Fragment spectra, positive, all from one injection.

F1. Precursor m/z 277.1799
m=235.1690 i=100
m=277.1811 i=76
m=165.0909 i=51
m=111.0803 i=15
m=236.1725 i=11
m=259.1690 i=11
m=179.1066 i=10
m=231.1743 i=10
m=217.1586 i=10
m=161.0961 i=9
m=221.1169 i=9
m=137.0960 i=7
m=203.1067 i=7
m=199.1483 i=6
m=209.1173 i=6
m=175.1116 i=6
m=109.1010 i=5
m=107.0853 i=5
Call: Ion formula C17H25O3+; adduct and structure open. Elutes at 19.0 min.
Assigned peaks: 107.0853 C8H11+ (loss of C9H14O3); 109.1010 C8H13+ (loss of C9H12O3); 111.0803 C7H11O+ (loss of C10H14O2); 137.0960 C9H13O+ (loss of C8H12O2); 161.0961 C11H13O+ (loss of C6H12O2); 165.0909 C10H13O2+ (loss of C7H12O); 175.1116 C12H15O+ (loss of C5H10O2); 179.1066 C11H15O2+ (loss of C6H10O); 199.1483 C15H19+ (loss of C2H6O3); 203.1067 C13H15O2+ (loss of C4H10O); 209.1173 C12H17O3+ (loss of C5H8); 217.1586 C15H21O+ (loss of C2H4O2); 221.1169 C13H17O3+ (loss of C4H8); 231.1743 C16H23O+ (loss of CH2O2); 235.1690 C15H23O2+ (loss of C2H2O); 259.1690 C17H23O2+ (loss of H2O); 277.1811 precursor

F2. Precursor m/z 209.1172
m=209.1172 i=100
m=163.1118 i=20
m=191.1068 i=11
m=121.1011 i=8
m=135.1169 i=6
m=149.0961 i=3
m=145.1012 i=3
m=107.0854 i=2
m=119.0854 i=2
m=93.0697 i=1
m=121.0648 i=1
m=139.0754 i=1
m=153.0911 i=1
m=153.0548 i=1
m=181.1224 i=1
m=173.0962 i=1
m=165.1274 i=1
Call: Ion formula C12H17O3+; adduct and structure open. Elutes at 19.1 min.
Assigned peaks: 93.0697 C7H9+ (loss of C5H8O3); 107.0854 C8H11+ (loss of C4H6O3); 119.0854 C9H11+ (loss of C3H6O3); 121.0648 C8H9O+ (loss of C4H8O2); 121.1011 C9H13+ (loss of C3H4O3); 135.1169 C10H15+ (loss of C2H2O3); 139.0754 C8H11O2+ (loss of C4H6O); 145.1012 C11H13+ (loss of CH2O2 + H2O); 149.0961 C10H13O+ (loss of C2H4O2); 153.0548 C8H9O3+ (loss of C4H8); 153.0911 C9H13O2+ (loss of C3H4O); 163.1118 C11H15O+ (loss of CH2O2); 165.1274 C11H17O+ (loss of CO2); 173.0962 C12H13O+ (loss of 2 H2O); 181.1224 C11H17O2+ (loss of CO); 191.1068 C12H15O2+ (loss of H2O); 209.1172 precursor

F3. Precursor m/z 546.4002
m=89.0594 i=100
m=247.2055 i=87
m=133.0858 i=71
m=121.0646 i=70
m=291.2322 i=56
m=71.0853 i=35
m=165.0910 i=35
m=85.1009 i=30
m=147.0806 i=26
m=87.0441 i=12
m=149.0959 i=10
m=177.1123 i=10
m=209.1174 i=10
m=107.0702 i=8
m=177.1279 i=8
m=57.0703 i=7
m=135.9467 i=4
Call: Likely formula C29H52O8 ([M+NH4]+, ion C29H56NO8+). Likely class: Phenol ethers. Elutes at 19.4 min.
Chance of each structure for C29H52O8 [M+NH4]+: CCCCCCCCCc1ccc(OCCOCCOCCOCCOCCOCCOCCO)cc1: 49%; CCCCCCC(C)(C)c1ccc(OCCOCCOCCOCCOCCOCCOCCO)cc1: 6%; CCC(C)CCC(CC)c1ccc(OCCOCCOCCOCCOCCOCCOCCO)cc1: 5%; CC(C)CCCCCCc1ccc(OCCOCCOCCOCCOCCOCCOCCO)cc1: 3%; none of these: 37%
Assigned peaks: 57.0703 C4H9+; 71.0853 C5H11+; 85.1009 C6H13+; 87.0441 C4H7O2+; 107.0702 C4H11O3+; 121.0646 C8H9O+; 147.0806 C10H11O+; 149.0959 C10H13O+; 165.0910 C10H13O2+; 177.1279 C12H17O+; 209.1174 C12H17O3+; 247.2055 C17H27O+; 291.2322 C19H31O2+

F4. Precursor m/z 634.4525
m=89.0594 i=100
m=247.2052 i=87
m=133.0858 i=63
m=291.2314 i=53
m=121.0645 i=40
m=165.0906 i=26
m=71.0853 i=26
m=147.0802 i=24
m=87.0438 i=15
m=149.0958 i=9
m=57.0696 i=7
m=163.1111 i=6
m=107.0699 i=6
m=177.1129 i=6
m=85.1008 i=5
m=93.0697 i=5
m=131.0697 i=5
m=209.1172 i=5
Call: Putatively Nonoxynol-9 (C33H60O10, [M+NH4]+): CCCCCCCCCc1ccc(OCCOCCOCCOCCOCCOCCOCCOCCOCCO)cc1. Class: Phenol ethers. Elutes at 19.2 min.
Assigned peaks: 57.0696 C4H9+ (*CCCC); 71.0853 C5H11+ (*CCCCC); 85.1008 C6H13+ (*CCCCCC); 87.0438 C4H7O2+; 89.0594 C4H9O2+ (*CCOCCO); 93.0697 C7H9+; 107.0699 C4H11O3+ (*OCCOCCO); 121.0645 C8H9O+; 131.0697 C6H11O3+; 133.0858 C6H13O3+ (*CCOCCOCCO); 147.0802 C10H11O+; 149.0958 C10H13O+; 163.1111 C11H15O+; 165.0906 C10H13O2+; 177.1129 C8H17O4+ (*CCOCCOCCOCCO); 209.1172 C12H17O3+; 247.2052 C17H27O+ (*CCOc1ccc(CCCCCCCCC)cc1); 291.2314 C19H31O2+ (*CCOCCOc1ccc(CCCCCCCCC)cc1)

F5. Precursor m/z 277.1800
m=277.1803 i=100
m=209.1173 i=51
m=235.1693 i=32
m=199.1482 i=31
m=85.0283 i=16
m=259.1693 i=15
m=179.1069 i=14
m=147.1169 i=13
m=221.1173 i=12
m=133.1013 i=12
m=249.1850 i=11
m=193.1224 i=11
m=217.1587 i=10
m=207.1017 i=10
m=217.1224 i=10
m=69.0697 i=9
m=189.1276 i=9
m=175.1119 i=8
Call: Ion formula C17H25O3+; adduct and structure open. Elutes at 19.2 min.
Assigned peaks: 69.0697 C5H9+; 85.0283 C4H5O2+ (loss of C13H20O); 133.1013 C10H13+ (loss of C7H12O3); 147.1169 C11H15+ (loss of C6H10O3); 175.1119 C12H15O+ (loss of C5H10O2); 179.1069 C11H15O2+ (loss of C6H10O); 189.1276 C13H17O+ (loss of C4H8O2); 193.1224 C12H17O2+ (loss of C5H8O); 199.1482 C15H19+ (loss of C2H6O3); 207.1017 C12H15O3+ (loss of C5H10); 209.1173 C12H17O3+ (loss of C5H8); 217.1224 C14H17O2+ (loss of C3H8O); 217.1587 C15H21O+ (loss of C2H4O2); 221.1173 C13H17O3+ (loss of C4H8); 235.1693 C15H23O2+ (loss of C2H2O); 249.1850 C16H25O2+ (loss of CO); 259.1693 C17H23O2+ (loss of H2O); 277.1803 precursor

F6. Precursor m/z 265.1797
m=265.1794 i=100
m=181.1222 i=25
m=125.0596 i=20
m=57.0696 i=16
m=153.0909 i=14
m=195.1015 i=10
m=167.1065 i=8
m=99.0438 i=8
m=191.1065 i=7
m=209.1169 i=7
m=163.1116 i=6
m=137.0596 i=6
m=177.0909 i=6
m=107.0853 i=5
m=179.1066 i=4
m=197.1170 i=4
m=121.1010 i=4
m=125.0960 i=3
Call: Ion formula C16H25O3+; adduct and structure open. Elutes at 18.9 min.
Assigned peaks: 57.0696 C4H9+; 99.0438 C5H7O2+ (loss of C11H18O); 107.0853 C8H11+ (loss of C8H14O3); 121.1010 C9H13+ (loss of C7H12O3); 125.0596 C7H9O2+ (loss of C9H16O); 125.0960 C8H13O+ (loss of C8H12O2); 137.0596 C8H9O2+ (loss of C8H16O); 153.0909 C9H13O2+ (loss of C7H12O); 163.1116 C11H15O+ (loss of C5H10O2); 167.1065 C10H15O2+ (loss of C6H10O); 177.0909 C11H13O2+ (loss of C5H12O); 179.1066 C11H15O2+ (loss of C5H10O); 181.1222 C11H17O2+ (loss of C5H8O); 191.1065 C12H15O2+ (loss of C4H10O); 195.1015 C11H15O3+ (loss of C5H10); 197.1170 C11H17O3+ (loss of C5H8); 209.1169 C12H17O3+ (loss of C4H8); 265.1794 precursor

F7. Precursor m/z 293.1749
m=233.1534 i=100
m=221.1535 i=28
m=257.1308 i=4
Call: Ion formula C17H25O4+; adduct and structure open. Elutes at 19.0 min.
Assigned peaks: 221.1535 C14H21O2+ (loss of C3H4O2); 233.1534 C15H21O2+ (loss of C2H4O2)

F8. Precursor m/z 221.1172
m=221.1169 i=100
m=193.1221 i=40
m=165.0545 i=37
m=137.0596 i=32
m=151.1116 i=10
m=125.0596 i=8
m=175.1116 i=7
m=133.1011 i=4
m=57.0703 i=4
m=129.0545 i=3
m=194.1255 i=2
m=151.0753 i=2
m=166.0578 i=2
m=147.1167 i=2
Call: Ion formula C13H17O3+; adduct and structure open. Elutes at 19.1 min.
Assigned peaks: 57.0703 C4H9+ (loss of C9H8O3); 125.0596 C7H9O2+ (loss of C6H8O); 129.0545 C6H9O3+ (loss of C7H8); 133.1011 C10H13+ (loss of C3H4O3); 137.0596 C8H9O2+ (loss of C5H8O); 147.1167 C11H15+ (loss of C2H2O3); 151.0753 C9H11O2+ (loss of C4H6O); 151.1116 C10H15O+ (loss of C3H2O2); 165.0545 C9H9O3+ (loss of C4H8); 175.1116 C12H15O+ (loss of CH2O2); 193.1221 C12H17O2+ (loss of CO); 221.1169 precursor

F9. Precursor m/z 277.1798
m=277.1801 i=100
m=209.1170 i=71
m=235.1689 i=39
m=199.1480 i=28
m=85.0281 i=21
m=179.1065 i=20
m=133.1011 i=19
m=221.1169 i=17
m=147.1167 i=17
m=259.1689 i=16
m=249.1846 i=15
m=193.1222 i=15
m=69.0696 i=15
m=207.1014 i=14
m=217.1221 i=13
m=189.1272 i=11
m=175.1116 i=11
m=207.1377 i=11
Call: Ion formula C17H25O3+; adduct and structure open. Elutes at 19.2 min.
Assigned peaks: 69.0696 C5H9+; 85.0281 C4H5O2+ (loss of C13H20O); 133.1011 C10H13+ (loss of C7H12O3); 147.1167 C11H15+ (loss of C6H10O3); 175.1116 C12H15O+ (loss of C5H10O2); 179.1065 C11H15O2+ (loss of C6H10O); 189.1272 C13H17O+ (loss of C4H8O2); 193.1222 C12H17O2+ (loss of C5H8O); 199.1480 C15H19+ (loss of C2H6O3); 207.1014 C12H15O3+ (loss of C5H10); 207.1377 C13H19O2+ (loss of C4H6O); 209.1170 C12H17O3+ (loss of C5H8); 217.1221 C14H17O2+ (loss of C3H8O); 221.1169 C13H17O3+ (loss of C4H8); 235.1689 C15H23O2+ (loss of C2H2O); 249.1846 C16H25O2+ (loss of CO); 259.1689 C17H23O2+ (loss of H2O); 277.1801 precursor

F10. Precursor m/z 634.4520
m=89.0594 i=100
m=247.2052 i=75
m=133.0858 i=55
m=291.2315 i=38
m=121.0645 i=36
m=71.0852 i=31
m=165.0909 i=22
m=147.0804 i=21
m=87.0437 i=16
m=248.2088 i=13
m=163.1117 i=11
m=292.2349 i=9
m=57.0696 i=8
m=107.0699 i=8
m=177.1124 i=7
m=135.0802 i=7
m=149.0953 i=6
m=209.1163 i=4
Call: C33H60O10, seen as [M+NH4]+. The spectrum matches Nonoxynol-9, CCCCCCCCCc1ccc(OCCOCCOCCOCCOCCOCCOCCOCCOCCO)cc1 (MSI level 2). (Phenol ethers). Elutes at 19.2 min.
Assigned peaks: 57.0696 C4H9+ (*CCCC); 71.0852 C5H11+ (*CCCCC); 87.0437 C4H7O2+; 89.0594 C4H9O2+ (*CCOCCO); 107.0699 C4H11O3+ (*OCCOCCO); 121.0645 C8H9O+; 133.0858 C6H13O3+ (*CCOCCOCCO); 135.0802 C9H11O+; 147.0804 C10H11O+; 149.0953 C10H13O+; 163.1117 C11H15O+; 165.0909 C10H13O2+; 177.1124 C8H17O4+ (*CCOCCOCCOCCO); 209.1163 C12H17O3+; 247.2052 C17H27O+ (*CCOc1ccc(CCCCCCCCC)cc1); 291.2315 C19H31O2+ (*CCOCCOc1ccc(CCCCCCCCC)cc1)

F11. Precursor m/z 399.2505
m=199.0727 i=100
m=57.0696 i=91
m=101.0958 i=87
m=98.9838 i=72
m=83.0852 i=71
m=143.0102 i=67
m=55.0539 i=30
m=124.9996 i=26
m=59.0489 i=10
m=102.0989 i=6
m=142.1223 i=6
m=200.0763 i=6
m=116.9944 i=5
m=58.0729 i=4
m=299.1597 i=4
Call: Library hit: Tri(butoxyethyl)phosphate; C18H39O7P; [M+H]+; CCCCOCCOP(=O)(OCCOCCCC)OCCOCCCC. Class: Organic phosphoric acids and derivatives. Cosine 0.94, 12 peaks. Elutes at 18.8 min.
Assigned peaks: 55.0539 C4H7+; 57.0696 C4H9+; 59.0489 C3H7O+; 83.0852 C6H11+; 98.9838 H4O4P+; 101.0958 C6H13O+; 124.9996 C2H6O4P+; 143.0102 C2H8O5P+; 199.0727 C6H16O5P+

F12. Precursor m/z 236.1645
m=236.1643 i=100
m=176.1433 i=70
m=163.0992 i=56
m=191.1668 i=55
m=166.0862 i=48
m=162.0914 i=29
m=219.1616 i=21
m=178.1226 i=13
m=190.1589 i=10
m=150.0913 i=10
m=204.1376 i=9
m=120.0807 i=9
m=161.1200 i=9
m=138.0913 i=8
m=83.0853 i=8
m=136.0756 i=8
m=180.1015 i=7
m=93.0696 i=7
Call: Likely formula C14H21NO2 ([M+H]+, ion C14H22NO2+). Elutes at 18.9 min.
Assigned peaks: 83.0853 C6H11+ (loss of C8H11NO2); 93.0696 C7H9+ (loss of C7H13NO2); 120.0807 C8H10N+ (loss of C6H12O2); 136.0756 C8H10NO+ (loss of C6H12O); 138.0913 C8H12NO+ (loss of C6H10O); 150.0913 C9H12NO+ (loss of C5H10O); 161.1200 C11H15N+•; 162.0914 C10H12NO+ (loss of C4H10O); 163.0992 C10H13NO+•; 166.0862 C9H12NO2+ (loss of C5H10); 176.1433 C12H18N+ (loss of C2H4O2); 178.1226 C11H16NO+ (loss of C3H6O); 180.1015 C10H14NO2+ (loss of C4H8); 190.1589 C13H20N+ (loss of CH2O2); 191.1668 C13H21N+•; 204.1376 C13H18NO+ (loss of CH4O); 219.1616 C14H21NO+•; 236.1643 precursor

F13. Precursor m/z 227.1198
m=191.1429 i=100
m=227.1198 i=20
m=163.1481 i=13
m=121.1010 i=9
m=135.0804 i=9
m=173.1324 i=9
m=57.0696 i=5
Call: Likely formula C13H19ClO ([M+H]+, ion C13H20ClO+). Elutes at 18.9 min.
Assigned peaks: 57.0696 C4H9+ (loss of C9H11ClO); 121.1010 C9H13+ (loss of C4H7ClO); 135.0804 C9H11O+ (loss of C4H9Cl); 163.1481 C12H19+ (loss of CHClO); 173.1324 C13H17+ (loss of H3ClO); 191.1429 C13H19O+ (loss of HCl); 227.1198 precursor

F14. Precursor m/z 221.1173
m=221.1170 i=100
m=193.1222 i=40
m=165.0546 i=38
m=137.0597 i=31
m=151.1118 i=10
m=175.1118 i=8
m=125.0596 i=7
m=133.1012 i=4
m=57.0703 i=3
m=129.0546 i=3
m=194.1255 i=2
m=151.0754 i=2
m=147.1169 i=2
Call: Ion formula C13H17O3+; adduct and structure open. Elutes at 19.1 min.
Assigned peaks: 57.0703 C4H9+ (loss of C9H8O3); 125.0596 C7H9O2+ (loss of C6H8O); 129.0546 C6H9O3+ (loss of C7H8); 133.1012 C10H13+ (loss of C3H4O3); 137.0597 C8H9O2+ (loss of C5H8O); 147.1169 C11H15+ (loss of C2H2O3); 151.0754 C9H11O2+ (loss of C4H6O); 151.1118 C10H15O+ (loss of C3H2O2); 165.0546 C9H9O3+ (loss of C4H8); 175.1118 C12H15O+ (loss of CH2O2); 193.1222 C12H17O2+ (loss of CO); 221.1170 precursor

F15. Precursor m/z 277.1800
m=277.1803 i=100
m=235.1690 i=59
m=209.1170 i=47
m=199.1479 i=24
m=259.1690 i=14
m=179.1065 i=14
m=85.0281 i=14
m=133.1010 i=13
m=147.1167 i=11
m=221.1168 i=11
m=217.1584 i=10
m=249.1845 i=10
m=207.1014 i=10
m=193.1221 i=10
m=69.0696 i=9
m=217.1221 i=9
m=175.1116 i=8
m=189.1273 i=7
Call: Ion formula C17H25O3+; adduct and structure open. Elutes at 19.0 min.
Assigned peaks: 69.0696 C5H9+; 85.0281 C4H5O2+ (loss of C13H20O); 133.1010 C10H13+ (loss of C7H12O3); 147.1167 C11H15+ (loss of C6H10O3); 175.1116 C12H15O+ (loss of C5H10O2); 179.1065 C11H15O2+ (loss of C6H10O); 189.1273 C13H17O+ (loss of C4H8O2); 193.1221 C12H17O2+ (loss of C5H8O); 199.1479 C15H19+ (loss of C2H6O3); 207.1014 C12H15O3+ (loss of C5H10); 209.1170 C12H17O3+ (loss of C5H8); 217.1221 C14H17O2+ (loss of C3H8O); 217.1584 C15H21O+ (loss of C2H4O2); 221.1168 C13H17O3+ (loss of C4H8); 235.1690 C15H23O2+ (loss of C2H2O); 249.1845 C16H25O2+ (loss of CO); 259.1690 C17H23O2+ (loss of H2O); 277.1803 precursor

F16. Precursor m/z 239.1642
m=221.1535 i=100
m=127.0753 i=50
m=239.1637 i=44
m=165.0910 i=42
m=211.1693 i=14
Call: Likely formula C14H22O3 ([M+H]+, ion C14H23O3+). Elutes at 18.9 min.
Assigned peaks: 127.0753 C7H11O2+ (loss of C7H12O); 165.0910 C10H13O2+ (loss of C4H10O); 211.1693 C13H23O2+ (loss of CO); 221.1535 C14H21O2+ (loss of H2O); 239.1637 precursor

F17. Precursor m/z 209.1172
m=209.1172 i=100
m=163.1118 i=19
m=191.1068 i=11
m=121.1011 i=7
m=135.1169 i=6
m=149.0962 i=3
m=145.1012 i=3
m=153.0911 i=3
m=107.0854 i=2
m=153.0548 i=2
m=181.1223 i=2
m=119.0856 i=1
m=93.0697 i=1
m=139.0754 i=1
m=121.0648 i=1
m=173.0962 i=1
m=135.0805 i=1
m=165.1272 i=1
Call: Ion formula C12H17O3+; adduct and structure open. May be an in-source fragment of F15. Elutes at 19.1 min.
Assigned peaks: 93.0697 C7H9+ (loss of C5H8O3); 107.0854 C8H11+ (loss of C4H6O3); 119.0856 C9H11+ (loss of C3H6O3); 121.0648 C8H9O+ (loss of C4H8O2); 121.1011 C9H13+ (loss of C3H4O3); 135.0805 C9H11O+ (loss of C3H6O2); 135.1169 C10H15+ (loss of C2H2O3); 139.0754 C8H11O2+ (loss of C4H6O); 145.1012 C11H13+ (loss of CH2O2 + H2O); 149.0962 C10H13O+ (loss of C2H4O2); 153.0548 C8H9O3+ (loss of C4H8); 153.0911 C9H13O2+ (loss of C3H4O); 163.1118 C11H15O+ (loss of CH2O2); 165.1272 C11H17O+ (loss of CO2); 173.0962 C12H13O+ (loss of 2 H2O); 181.1223 C11H17O2+ (loss of CO); 191.1068 C12H15O2+ (loss of H2O); 209.1172 precursor

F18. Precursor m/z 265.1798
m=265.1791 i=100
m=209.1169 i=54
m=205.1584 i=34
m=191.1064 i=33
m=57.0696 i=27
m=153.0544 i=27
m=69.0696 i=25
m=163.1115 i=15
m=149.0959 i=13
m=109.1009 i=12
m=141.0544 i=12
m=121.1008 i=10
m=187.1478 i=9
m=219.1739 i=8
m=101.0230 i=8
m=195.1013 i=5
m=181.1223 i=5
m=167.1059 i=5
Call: Ion formula C16H25O3+; adduct and structure open. Elutes at 18.8 min.
Assigned peaks: 57.0696 C4H9+; 69.0696 C5H9+ (loss of C11H16O3); 101.0230 C4H5O3+ (loss of C12H20); 109.1009 C8H13+ (loss of C8H12O3); 121.1008 C9H13+ (loss of C7H12O3); 141.0544 C7H9O3+ (loss of C9H16); 149.0959 C10H13O+ (loss of C6H12O2); 153.0544 C8H9O3+ (loss of C8H16); 163.1115 C11H15O+ (loss of C5H10O2); 167.1059 C10H15O2+ (loss of C6H10O); 181.1223 C11H17O2+ (loss of C5H8O); 187.1478 C14H19+ (loss of C2H6O3); 191.1064 C12H15O2+ (loss of C4H10O); 195.1013 C11H15O3+ (loss of C5H10); 205.1584 C14H21O+ (loss of C2H4O2); 209.1169 C12H17O3+ (loss of C4H8); 219.1739 C15H23O+ (loss of CH2O2); 265.1791 precursor

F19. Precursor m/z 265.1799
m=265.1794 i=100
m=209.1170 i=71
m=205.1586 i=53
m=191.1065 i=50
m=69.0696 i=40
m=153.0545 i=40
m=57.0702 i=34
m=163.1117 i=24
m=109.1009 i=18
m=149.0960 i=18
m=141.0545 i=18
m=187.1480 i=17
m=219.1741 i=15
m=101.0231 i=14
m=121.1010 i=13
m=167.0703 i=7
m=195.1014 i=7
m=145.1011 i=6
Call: Ion formula C16H25O3+; adduct and structure open. Elutes at 18.8 min.
Assigned peaks: 57.0702 C4H9+; 69.0696 C5H9+ (loss of C11H16O3); 101.0231 C4H5O3+ (loss of C12H20); 109.1009 C8H13+ (loss of C8H12O3); 121.1010 C9H13+ (loss of C7H12O3); 141.0545 C7H9O3+ (loss of C9H16); 145.1011 C11H13+ (loss of C5H12O3); 149.0960 C10H13O+ (loss of C6H12O2); 153.0545 C8H9O3+ (loss of C8H16); 163.1117 C11H15O+ (loss of C5H10O2); 167.0703 C9H11O3+ (loss of C7H14); 187.1480 C14H19+ (loss of C2H6O3); 191.1065 C12H15O2+ (loss of C4H10O); 195.1014 C11H15O3+ (loss of C5H10); 205.1586 C14H21O+ (loss of C2H4O2); 209.1170 C12H17O3+ (loss of C4H8); 219.1741 C15H23O+ (loss of CH2O2); 265.1794 precursor

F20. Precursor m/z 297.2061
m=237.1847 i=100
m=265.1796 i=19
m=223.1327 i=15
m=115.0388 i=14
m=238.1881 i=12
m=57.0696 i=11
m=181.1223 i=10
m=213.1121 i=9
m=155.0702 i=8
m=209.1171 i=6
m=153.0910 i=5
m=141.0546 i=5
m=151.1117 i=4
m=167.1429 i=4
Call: Ion formula C17H29O4+; adduct and structure open. Elutes at 18.9 min.
Assigned peaks: 57.0696 C4H9+; 115.0388 C5H7O3+ (loss of C12H22O); 141.0546 C7H9O3+ (loss of C10H20O); 151.1117 C10H15O+ (loss of C7H14O3); 153.0910 C9H13O2+ (loss of C8H16O2); 155.0702 C8H11O3+ (loss of C9H18O); 167.1429 C11H19O+ (loss of C6H10O3); 181.1223 C11H17O2+ (loss of C6H12O2); 209.1171 C12H17O3+ (loss of C5H12O); 213.1121 C11H17O4+ (loss of C6H12); 223.1327 C13H19O3+ (loss of C4H10O); 237.1847 C15H25O2+ (loss of C2H4O2); 265.1796 C16H25O3+ (loss of CH4O)

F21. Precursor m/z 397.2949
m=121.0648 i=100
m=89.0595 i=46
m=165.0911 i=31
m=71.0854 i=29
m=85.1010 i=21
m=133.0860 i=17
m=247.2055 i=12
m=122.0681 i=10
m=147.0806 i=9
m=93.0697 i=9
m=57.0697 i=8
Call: Likely formula C23H40O5 ([M+H]+, ion C23H41O5+). Elutes at 19.5 min.
Chance of each structure for C23H40O5 [M+H]+: nonoxynol 4, CCCCCCCCCc1ccc(OCCOCCOCCOCCO)cc1: 28%; CCCCCCC(C)(C)c1ccc(OCCOCCOCCOCCO)cc1: 9%; none of these: 63%
Assigned peaks: 57.0697 C4H9+; 71.0854 C5H11+; 85.1010 C6H13+; 93.0697 C7H9+; 121.0648 C8H9O+; 147.0806 C10H11O+; 165.0911 C10H13O2+; 247.2055 C17H27O+ (loss of C6H14O4)

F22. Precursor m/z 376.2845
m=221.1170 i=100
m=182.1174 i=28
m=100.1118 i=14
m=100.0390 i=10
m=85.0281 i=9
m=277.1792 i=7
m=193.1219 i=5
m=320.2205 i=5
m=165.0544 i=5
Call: Ion formula C23H38NO3+; adduct and structure open. Elutes at 19.0 min.
Assigned peaks: 85.0281 C4H5O2+; 100.0390 C4H6NO2+; 100.1118 C6H14N+; 165.0544 C9H9O3+; 182.1174 C10H16NO2+ (loss of C13H22O); 193.1219 C12H17O2+ (loss of C11H21NO); 221.1170 C13H17O3+ (loss of C10H21N); 277.1792 C17H25O3+ (loss of C6H13N)

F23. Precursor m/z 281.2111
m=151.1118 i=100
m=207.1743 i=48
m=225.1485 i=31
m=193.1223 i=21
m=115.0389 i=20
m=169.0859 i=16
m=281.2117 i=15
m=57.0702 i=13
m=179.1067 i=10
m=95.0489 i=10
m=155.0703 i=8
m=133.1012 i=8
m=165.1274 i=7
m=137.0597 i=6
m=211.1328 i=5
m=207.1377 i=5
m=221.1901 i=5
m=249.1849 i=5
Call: Ion formula C17H29O3+; adduct and structure open. Elutes at 19.2 min.
Assigned peaks: 57.0702 C4H9+; 95.0489 C6H7O+ (loss of C11H22O2); 115.0389 C5H7O3+ (loss of C12H22); 133.1012 C10H13+ (loss of C7H16O3); 137.0597 C8H9O2+ (loss of C9H20O); 151.1118 C10H15O+ (loss of C7H14O2); 155.0703 C8H11O3+ (loss of C9H18); 165.1274 C11H17O+ (loss of C6H12O2); 169.0859 C9H13O3+ (loss of C8H16); 179.1067 C11H15O2+ (loss of C6H14O); 193.1223 C12H17O2+ (loss of C5H12O); 207.1377 C13H19O2+ (loss of C4H10O); 207.1743 C14H23O+ (loss of C3H6O2); 211.1328 C12H19O3+ (loss of C5H10); 221.1901 C15H25O+ (loss of C2H4O2); 225.1485 C13H21O3+ (loss of C4H8); 249.1849 C16H25O2+ (loss of CH4O); 281.2117 precursor

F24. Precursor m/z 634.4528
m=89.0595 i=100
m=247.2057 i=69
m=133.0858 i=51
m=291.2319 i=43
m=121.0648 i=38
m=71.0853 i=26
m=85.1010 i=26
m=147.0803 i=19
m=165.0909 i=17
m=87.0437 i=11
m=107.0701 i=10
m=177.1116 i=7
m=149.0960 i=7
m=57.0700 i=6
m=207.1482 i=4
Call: Level 3: C33H60O10 | [M+NH4]+ | Nonoxynol-9 or isomer | O(CCOCCOCCOCCO)CCOCCOCCOCCOCCOc1ccc(CCCCCCCCC)cc1. (Benzenoids > Phenol ethers). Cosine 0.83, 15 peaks. Elutes at 19.3 min.
Assigned peaks: 57.0700 C4H9+; 71.0853 C5H11+; 85.1010 C6H13+; 87.0437 C4H7O2+; 89.0595 C4H9O2+; 107.0701 C4H11O3+; 121.0648 C8H9O+; 133.0858 C6H13O3+; 147.0803 C10H11O+; 149.0960 C10H13O+; 165.0909 C10H13O2+; 177.1116 C8H17O4+; 247.2057 C17H27O+; 291.2319 C19H31O2+

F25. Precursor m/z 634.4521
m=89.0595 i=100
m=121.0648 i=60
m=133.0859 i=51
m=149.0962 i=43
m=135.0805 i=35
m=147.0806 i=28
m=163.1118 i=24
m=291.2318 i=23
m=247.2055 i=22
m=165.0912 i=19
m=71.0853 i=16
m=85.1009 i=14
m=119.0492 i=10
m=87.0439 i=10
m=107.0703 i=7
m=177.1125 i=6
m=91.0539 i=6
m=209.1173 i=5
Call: Level 3: C33H60O10 | [M+NH4]+ | Nonoxynol-9 or isomer | CCCCCCCCCc1ccc(OCCOCCOCCOCCOCCOCCOCCOCCOCCO)cc1. Belongs to Benzenoids / Phenol ethers. Elutes at 19.5 min.
Assigned peaks: 71.0853 C5H11+; 85.1009 C6H13+; 87.0439 C4H7O2+; 89.0595 C4H9O2+; 91.0539 C7H7+; 107.0703 C4H11O3+; 119.0492 C8H7O+; 121.0648 C8H9O+; 133.0859 C6H13O3+; 135.0805 C9H11O+; 147.0806 C10H11O+; 149.0962 C10H13O+; 163.1118 C11H15O+; 165.0912 C10H13O2+; 177.1125 C8H17O4+; 209.1173 C12H17O3+; 247.2055 C17H27O+; 291.2318 C19H31O2+

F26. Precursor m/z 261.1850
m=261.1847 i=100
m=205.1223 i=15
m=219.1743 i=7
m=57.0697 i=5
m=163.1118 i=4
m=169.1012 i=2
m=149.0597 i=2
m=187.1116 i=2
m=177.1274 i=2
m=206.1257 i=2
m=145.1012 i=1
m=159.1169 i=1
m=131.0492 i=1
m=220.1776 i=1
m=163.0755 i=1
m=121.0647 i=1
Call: Ion formula C17H25O2+; adduct and structure open. Elutes at 19.6 min.
Assigned peaks: 57.0697 C4H9+; 121.0647 C8H9O+ (loss of C9H16O); 131.0492 C9H7O+ (loss of C8H18O); 145.1012 C11H13+ (loss of C6H12O2); 149.0597 C9H9O2+ (loss of C8H16); 159.1169 C12H15+ (loss of C5H10O2); 163.0755 C10H11O2+ (loss of C7H14); 163.1118 C11H15O+ (loss of C6H10O); 177.1274 C12H17O+ (loss of C5H8O); 187.1116 C13H15O+ (loss of C4H10O); 205.1223 C13H17O2+ (loss of C4H8); 219.1743 C15H23O+ (loss of C2H2O); 261.1847 precursor

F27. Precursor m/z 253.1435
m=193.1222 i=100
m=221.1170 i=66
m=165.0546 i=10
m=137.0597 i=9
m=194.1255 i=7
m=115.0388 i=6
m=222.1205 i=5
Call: Likely formula C14H20O4 ([M+H]+, ion C14H21O4+). Elutes at 19.1 min.
Chance of each structure for C14H20O4 [M+H]+: COC(=O)CCC(=O)C1=C(C)C(=O)CCC1(C)C (in silico): 9%; COC(=O)C1(C)CC2C(=O)CC1(C)C(=O)C2(C)C: 7%; none of these: 84%
Assigned peaks: 115.0388 C5H7O3+ (loss of C9H14O); 137.0597 C8H9O2+ (loss of C6H12O2); 165.0546 C9H9O3+ (loss of C5H12O); 193.1222 C12H17O2+ (loss of C2H4O2); 221.1170 C13H17O3+ (loss of CH4O)

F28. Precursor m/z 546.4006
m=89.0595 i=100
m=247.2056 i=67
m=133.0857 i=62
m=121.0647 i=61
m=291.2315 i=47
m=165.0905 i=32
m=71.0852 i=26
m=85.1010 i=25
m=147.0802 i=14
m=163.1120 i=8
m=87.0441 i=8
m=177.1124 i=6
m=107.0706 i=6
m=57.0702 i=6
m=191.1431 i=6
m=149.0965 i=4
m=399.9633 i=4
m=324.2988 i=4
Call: Likely formula C29H52O8 ([M+NH4]+, ion C29H56NO8+). Likely class: Phenol ethers. Elutes at 19.4 min.
Chance of each structure for C29H52O8 [M+NH4]+: CCCCCCCCCc1ccc(OCCOCCOCCOCCOCCOCCOCCO)cc1: 49%; CCCCCCC(C)(C)c1ccc(OCCOCCOCCOCCOCCOCCOCCO)cc1: 6%; CCC(C)CCC(CC)c1ccc(OCCOCCOCCOCCOCCOCCOCCO)cc1: 5%; CC(C)CCCCCCc1ccc(OCCOCCOCCOCCOCCOCCOCCO)cc1: 3%; none of these: 37%
Assigned peaks: 57.0702 C4H9+; 71.0852 C5H11+; 85.1010 C6H13+; 87.0441 C4H7O2+; 107.0706 C4H11O3+; 121.0647 C8H9O+; 147.0802 C10H11O+; 149.0965 C10H13O+; 163.1120 C11H15O+; 165.0905 C10H13O2+; 191.1431 C13H19O+; 247.2056 C17H27O+; 291.2315 C19H31O2+

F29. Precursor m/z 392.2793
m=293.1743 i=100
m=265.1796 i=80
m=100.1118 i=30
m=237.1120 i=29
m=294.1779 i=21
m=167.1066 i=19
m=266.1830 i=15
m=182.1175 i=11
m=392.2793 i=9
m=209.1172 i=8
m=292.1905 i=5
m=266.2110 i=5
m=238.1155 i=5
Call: Likely formula C23H37NO4 ([M+H]+, ion C23H38NO4+). Elutes at 18.8 min.
Assigned peaks: 100.1118 C6H14N+; 167.1066 C10H15O2+; 182.1175 C10H16NO2+; 209.1172 C12H17O3+ (loss of C11H21NO); 237.1120 C13H17O4+ (loss of C10H21N); 265.1796 C16H25O3+ (loss of C7H13NO); 266.2110 C16H28NO2+ (loss of C7H10O2); 292.1905 C17H26NO3+ (loss of C6H12O); 293.1743 C17H25O4+ (loss of C6H13N); 392.2793 precursor

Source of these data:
Species: Ostreopsis
MS platform: LTQ Orbitrap Elite
Extract: PPL solid phase extraction at pH 2
Material: culture supernatant
Title: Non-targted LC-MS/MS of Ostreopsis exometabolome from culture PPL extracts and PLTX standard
Tags: Ostreopsis, DOM, exometabolome
MassIVE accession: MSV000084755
